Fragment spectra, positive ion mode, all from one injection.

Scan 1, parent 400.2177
57.034 6 [C3H5O+] / 69.034 13 [C4H5O+] / 73.029 22 [C3H5O2+] / 85.029 100 [C4H5O2+] / 87.045 7 [C4H7O2+] / 91.039 7 [C3H7O3+] / 97.029 30 [C5H5O2+] / 99.045 5 [C5H7O2+] / 115.039 25 [C5H7O3+] / 127.039 48 [C6H7O3+] / 129.055 7 [C6H9O3+] / 133.050 14 [C5H9O4+] / 140.068 9 / 145.049 59 [C6H9O4+] / 163.060 9 [C6H11O5+] / 241.071 7
Interpretation: Ion C16H34NO10+, likely [M+NH4]+ of C16H30O10; structure open. Confidence 0.98. tR 2.3 min.
Structure candidates for C16H30O10 [M+NH4]+, most likely first: CC(C)CCOC1OC(COC2OCC(O)C(O)C2O)C(O)C(O)C1O: 0.10; CCCCCOC1OC(COC2OCC(O)C(O)C2O)C(O)C(O)C1O (in silico): 0.08; none of these: 0.82

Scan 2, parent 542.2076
85.029 5 [C4H5O2+] / 169.049 79 [C8H9O4+] / 183.065 20 [C9H11O4+] / 186.053 4 / 190.919 4 / 193.184 4 / 201.076 100 [C9H13O5+] / 202.079 6 / 208.947 5 / 465.854 4
Interpretation: Ion C21H36NO15+, likely [M+NH4]+ of C21H32O15; structure open. Class: Organooxygen compounds. Confidence 0.97. tR 1.9 min.
Structure candidates for C21H32O15 [M+NH4]+, most likely first: COc1cc(OC2OC(CO)C(O)C(O)C2O)c(OC)c(OC)c1OC1OC(CO)C(O)C(O)C1O (in silico): 0.13; COc1cc(OC)c(OC2OC(CO)C(O)C(O)C2O)c(OC)c1OC1OC(CO)C(O)C(O)C1O (in silico): 0.03; none of these: 0.84

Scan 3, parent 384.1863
69.034 4 [C4H5O+] / 85.029 69 [C4H5O2+] / 97.029 10 [C5H5O2+] / 99.044 12 [C5H7O2+] / 103.039 82 [C4H7O3+] / 109.029 10 [C6H5O2+] / 127.039 100 [C6H7O3+] / 128.042 8 / 145.050 54 [C6H9O4+] / 146.053 4 / 163.060 41 [C6H11O5+] / 187.060 6 [C8H11O5+ (C7H19NO5 lost)] / 271.081 6 [C12H15O7+ (C3H15NO3 lost)] / 307.102 7 [C12H19O9+ (C3H11NO lost)]
Interpretation: Ion C15H30NO10+, likely [M+NH4]+ of C15H26O10; structure open. Confidence 1.00. tR 2.1 min.
Structure candidates for C15H26O10 [M+NH4]+, most likely first: CC(C)OC1OC(COC(=O)CC(C)(O)CC(=O)O)C(O)C(O)C1O: 0.22; CC(C)OC1OC(CO)C(OC(=O)CC(C)(O)CC(=O)O)C(O)C1O: 0.13; none of these: 0.65

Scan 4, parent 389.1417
57.071 11 [C4H9+] / 71.086 13 [C5H11+] / 87.045 4 [C4H7O2+] / 137.060 6 [C8H9O2+] / 149.023 100 [C8H5O3+] / 167.034 8 [C8H7O4+] / 327.142 5 [C14H24NaO7+ (CH2O3 lost)] / 332.777 4 / 389.141 26 [C15H26NaO10+ (precursor)]
Interpretation: Ion C15H26NaO10+, likely [M+Na]+ of C15H26O10; structure open. Another ion of the same compound would help confirm this. Confidence 0.93. tR 2.2 min.

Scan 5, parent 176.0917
55.935 6 / 74.024 6 / 81.070 8 [C6H9+ (CH5NO4 lost)] / 88.040 23 / 88.969 7 / 95.086 7 / 97.065 100 [C6H9O+ (CH5NO3 lost)] / 106.992 7 / 113.060 8 [C6H9O2+ (CH5NO2 lost)] / 116.034 8 / 123.081 9 / 125.003 10 / 128.951 32 / 131.974 5 / 134.045 23 / 135.945 14 / 141.091 71 / 146.961 11 / 158.961 4 / 159.065 8 [C7H11O4+ (NH3 lost)] / 172.952 7
Interpretation: The ion is C7H14NO4+. Confidence 0.95. tR 0.7 min.

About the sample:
Organism or sample type: Homo sapiens
MS platform: Q Exactive
Study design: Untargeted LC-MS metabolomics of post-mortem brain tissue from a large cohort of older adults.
Material: brain tissue
Dataset: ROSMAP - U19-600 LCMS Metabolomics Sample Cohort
Keywords: brain
